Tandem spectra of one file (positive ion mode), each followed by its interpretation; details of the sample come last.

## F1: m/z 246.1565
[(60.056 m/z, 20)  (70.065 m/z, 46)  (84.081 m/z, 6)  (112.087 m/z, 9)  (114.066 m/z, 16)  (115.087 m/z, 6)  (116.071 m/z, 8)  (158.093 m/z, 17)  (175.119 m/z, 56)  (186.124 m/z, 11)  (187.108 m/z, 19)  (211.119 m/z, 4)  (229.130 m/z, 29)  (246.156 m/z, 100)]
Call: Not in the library, but it fragments like 2-(2-amino-5-carbamimidamidopentanamido)-3-methylpentanoic acid (CCC(C)C(NC(=O)C(N)CCCN=C(N)N)C(=O)O) offset by -42.0470 = -C3H6. Ion C9H20N5O3+, neutral C9H19N5O3. Elutes at 0.6 min.

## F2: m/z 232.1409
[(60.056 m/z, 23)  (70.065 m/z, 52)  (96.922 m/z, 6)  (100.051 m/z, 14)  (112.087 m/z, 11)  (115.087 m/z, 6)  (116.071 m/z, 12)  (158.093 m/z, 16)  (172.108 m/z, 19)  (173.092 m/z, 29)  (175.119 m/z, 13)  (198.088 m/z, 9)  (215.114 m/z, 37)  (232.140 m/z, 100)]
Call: Ion formula C8H18N5O3+; adduct and structure open. Class: Carboxylic acids and derivatives. Elutes at 0.6 min.

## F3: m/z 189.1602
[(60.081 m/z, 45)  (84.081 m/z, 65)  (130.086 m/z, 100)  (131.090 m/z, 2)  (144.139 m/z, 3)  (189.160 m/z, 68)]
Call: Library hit: Nepsilon,nepsilon,nepsilon-trimethyllysine; C9H20N2O2; [M+H]+; C[N+](C)(C)CCCCC(N)C(=O)[O-]. (Organic acids and derivatives > Carboxylic acids and derivatives). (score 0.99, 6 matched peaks). Elutes at 0.6 min.

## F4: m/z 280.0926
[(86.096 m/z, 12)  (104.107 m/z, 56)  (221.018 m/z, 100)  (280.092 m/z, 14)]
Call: C8H20NO6P, seen as [M+Na]+; assigned to Glycero-3-phosphocholine, C[N+](C)(C)CCOP(=O)([O-])OCC(O)CO. Class: Glycerophospholipids. Elutes at 0.6 min.
Candidates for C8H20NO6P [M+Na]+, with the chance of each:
Glycero-3-phosphocholine, C[N+](C)(C)CCOP(=O)([O-])OCC(O)CO, p=0.98
something else, p=0.02

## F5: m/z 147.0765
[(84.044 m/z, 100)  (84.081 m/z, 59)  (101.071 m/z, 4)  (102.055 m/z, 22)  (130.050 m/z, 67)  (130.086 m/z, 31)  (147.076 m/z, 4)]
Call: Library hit: Glutamine; C5H10N2O3; [M+H]+; NC(=O)CCC(N)C(=O)O. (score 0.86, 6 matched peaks). Elutes at 0.6 min.

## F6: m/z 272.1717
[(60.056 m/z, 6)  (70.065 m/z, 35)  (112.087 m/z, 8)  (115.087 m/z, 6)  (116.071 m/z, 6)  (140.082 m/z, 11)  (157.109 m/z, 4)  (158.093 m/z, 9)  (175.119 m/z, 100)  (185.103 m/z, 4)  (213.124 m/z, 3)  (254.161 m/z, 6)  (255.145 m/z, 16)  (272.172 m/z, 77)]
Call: [M+H]+ of C11H21N5O3. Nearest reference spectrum Prolylarginine, N=C(N)NCCCC(NC(=O)C1CCCN1)C(=O)O; the fit is partial, so an isomer is as likely. (Organic acids and derivatives / Carboxylic acids and derivatives). Elutes at 0.6 min.

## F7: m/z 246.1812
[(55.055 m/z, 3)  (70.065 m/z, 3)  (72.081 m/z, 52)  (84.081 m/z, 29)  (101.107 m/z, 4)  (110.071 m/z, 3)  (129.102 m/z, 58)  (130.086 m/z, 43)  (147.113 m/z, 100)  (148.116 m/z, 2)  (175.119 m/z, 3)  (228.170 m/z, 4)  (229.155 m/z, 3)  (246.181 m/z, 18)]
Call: Ion formula C11H24N3O3+; adduct and structure open. Elutes at 0.6 min.

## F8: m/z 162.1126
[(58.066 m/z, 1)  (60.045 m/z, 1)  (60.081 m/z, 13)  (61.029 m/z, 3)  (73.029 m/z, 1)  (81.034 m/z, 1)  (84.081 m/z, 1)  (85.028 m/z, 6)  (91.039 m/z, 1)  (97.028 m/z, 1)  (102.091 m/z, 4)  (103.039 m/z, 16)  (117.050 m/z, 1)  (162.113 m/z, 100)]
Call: Ion formula C7H16NO3+; adduct and structure open. Possibly formed in the source. Elutes at 0.6 min.

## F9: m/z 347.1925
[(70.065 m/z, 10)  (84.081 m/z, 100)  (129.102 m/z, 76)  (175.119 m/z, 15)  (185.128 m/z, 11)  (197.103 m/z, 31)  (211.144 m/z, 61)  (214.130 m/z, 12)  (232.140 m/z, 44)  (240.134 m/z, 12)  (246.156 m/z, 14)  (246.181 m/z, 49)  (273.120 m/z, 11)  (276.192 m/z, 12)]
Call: Likely formula C14H26N4O6 ([M+H]+, ion C14H27N4O6+). Elutes at 0.6 min.

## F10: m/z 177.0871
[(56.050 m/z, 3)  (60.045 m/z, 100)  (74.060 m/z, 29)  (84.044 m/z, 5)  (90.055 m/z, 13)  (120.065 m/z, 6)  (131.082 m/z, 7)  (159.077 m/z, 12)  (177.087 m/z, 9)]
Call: Ion formula C6H13N2O4+; adduct and structure open. Class: Carboxylic acids and derivatives. Elutes at 0.6 min.

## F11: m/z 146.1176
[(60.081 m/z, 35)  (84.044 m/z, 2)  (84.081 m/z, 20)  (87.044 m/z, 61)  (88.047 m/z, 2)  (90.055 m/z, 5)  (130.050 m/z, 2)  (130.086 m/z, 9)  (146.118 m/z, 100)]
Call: Ion formula C7H16NO2+; adduct and structure open. Elutes at 0.7 min.

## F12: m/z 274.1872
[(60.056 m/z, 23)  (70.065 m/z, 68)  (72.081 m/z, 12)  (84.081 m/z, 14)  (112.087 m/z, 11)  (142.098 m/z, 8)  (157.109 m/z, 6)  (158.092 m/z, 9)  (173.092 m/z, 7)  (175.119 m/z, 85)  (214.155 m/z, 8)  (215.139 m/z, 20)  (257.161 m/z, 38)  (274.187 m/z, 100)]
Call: Ion formula C11H24N5O3+; adduct and structure open. Elutes at 0.7 min.

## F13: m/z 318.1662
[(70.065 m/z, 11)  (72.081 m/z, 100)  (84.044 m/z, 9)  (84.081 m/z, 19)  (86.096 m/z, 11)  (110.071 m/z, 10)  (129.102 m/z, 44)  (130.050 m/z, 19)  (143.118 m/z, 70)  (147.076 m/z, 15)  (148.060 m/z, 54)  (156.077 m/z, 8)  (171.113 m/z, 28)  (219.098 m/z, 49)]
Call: Likely formula C13H23N3O6 ([M+H]+, ion C13H24N3O6+). Elutes at 0.7 min.
Candidates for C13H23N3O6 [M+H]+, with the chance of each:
Val-Ala-Glu, CC(NC(=O)C(N)C(C)C)C(=O)NC(CCC(=O)O)C(=O)O, p=0.11
something else, p=0.89

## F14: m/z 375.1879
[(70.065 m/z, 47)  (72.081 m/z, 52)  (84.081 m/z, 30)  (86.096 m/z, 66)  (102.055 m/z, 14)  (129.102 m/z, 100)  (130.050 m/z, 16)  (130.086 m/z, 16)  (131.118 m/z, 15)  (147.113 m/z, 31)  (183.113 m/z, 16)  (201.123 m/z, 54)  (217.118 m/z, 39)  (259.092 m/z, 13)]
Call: Likely formula C15H26N4O7 ([M+H]+, ion C15H27N4O7+). Elutes at 0.7 min.

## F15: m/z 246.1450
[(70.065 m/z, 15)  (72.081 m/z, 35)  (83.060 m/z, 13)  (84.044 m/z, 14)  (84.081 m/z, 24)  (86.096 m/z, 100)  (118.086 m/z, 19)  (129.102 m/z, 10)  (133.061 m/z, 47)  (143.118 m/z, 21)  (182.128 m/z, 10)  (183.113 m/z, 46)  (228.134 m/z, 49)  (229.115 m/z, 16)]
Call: Likely formula C10H19N3O4 ([M+H]+, ion C10H20N3O4+). Class: Carboxylic acids and derivatives. Elutes at 0.7 min.

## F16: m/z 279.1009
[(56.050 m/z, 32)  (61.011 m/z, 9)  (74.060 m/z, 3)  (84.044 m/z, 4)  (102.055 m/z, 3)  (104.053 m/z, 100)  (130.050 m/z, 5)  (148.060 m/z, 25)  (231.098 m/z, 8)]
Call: Likely formula C10H18N2O5S ([M+H]+, ion C10H19N2O5S+). Class: Carboxylic acids and derivatives. Elutes at 0.7 min.
Candidates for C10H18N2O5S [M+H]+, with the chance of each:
Met-Glu, CSCCC(N)C(=O)NC(CCC(=O)O)C(=O)O, p=0.59
something else, p=0.41

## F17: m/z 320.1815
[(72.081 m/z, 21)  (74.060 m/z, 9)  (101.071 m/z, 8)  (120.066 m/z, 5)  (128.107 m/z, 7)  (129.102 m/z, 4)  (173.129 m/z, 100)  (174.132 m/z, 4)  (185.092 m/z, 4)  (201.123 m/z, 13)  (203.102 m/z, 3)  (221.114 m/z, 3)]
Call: Likely formula C13H25N3O6 ([M+H]+, ion C13H26N3O6+). Class: Polypeptides. Elutes at 0.8 min.
Candidates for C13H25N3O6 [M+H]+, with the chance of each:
Thr-Val-Thr, CC(C)C(NC(=O)C(N)C(C)O)C(=O)NC(C(=O)O)C(C)O, p=0.46
something else, p=0.54

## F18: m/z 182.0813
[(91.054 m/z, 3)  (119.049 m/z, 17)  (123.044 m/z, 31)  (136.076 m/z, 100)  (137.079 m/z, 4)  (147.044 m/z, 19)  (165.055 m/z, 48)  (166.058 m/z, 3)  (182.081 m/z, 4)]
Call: C9H11NO3, seen as [M+H]+. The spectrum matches Tyrosine, C(N)(Cc1ccc(O)cc1)C(=O)O (MSI level 2). (Organic acids and derivatives > Carboxylic acids and derivatives). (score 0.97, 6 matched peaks). Elutes at 0.8 min.

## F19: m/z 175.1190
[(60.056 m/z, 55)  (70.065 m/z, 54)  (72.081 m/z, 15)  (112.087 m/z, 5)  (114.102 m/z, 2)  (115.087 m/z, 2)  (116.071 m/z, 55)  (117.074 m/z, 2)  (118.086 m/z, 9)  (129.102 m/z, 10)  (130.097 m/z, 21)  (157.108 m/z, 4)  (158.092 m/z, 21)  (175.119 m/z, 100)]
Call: Arginine, C6H14N4O2, [M+H]+, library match (level 2). SMILES N=C(N)NCCCC(N)C(=O)O. (Carboxylic acids and derivatives). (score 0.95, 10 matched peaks). Elutes at 0.8 min.

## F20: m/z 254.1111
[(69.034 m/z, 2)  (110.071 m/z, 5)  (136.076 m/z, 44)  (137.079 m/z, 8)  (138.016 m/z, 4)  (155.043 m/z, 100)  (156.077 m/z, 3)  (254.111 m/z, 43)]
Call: Likely formula C9H17N3O4 ([M+Na]+, ion C9H17N3NaO4+). Elutes at 0.8 min.
Candidates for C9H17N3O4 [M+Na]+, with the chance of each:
H-Val-Asn-OH, CC(C)C(N)C(=O)NC(CC(N)=O)C(=O)O, p=0.18
something else, p=0.82

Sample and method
Study organism: Mammalia
Mass spectrometer: Q Exactive
Method: LC-MS/MS, Q Exactive, DDA
Extract: 50% methanol
Material: in vitro digested food
Study: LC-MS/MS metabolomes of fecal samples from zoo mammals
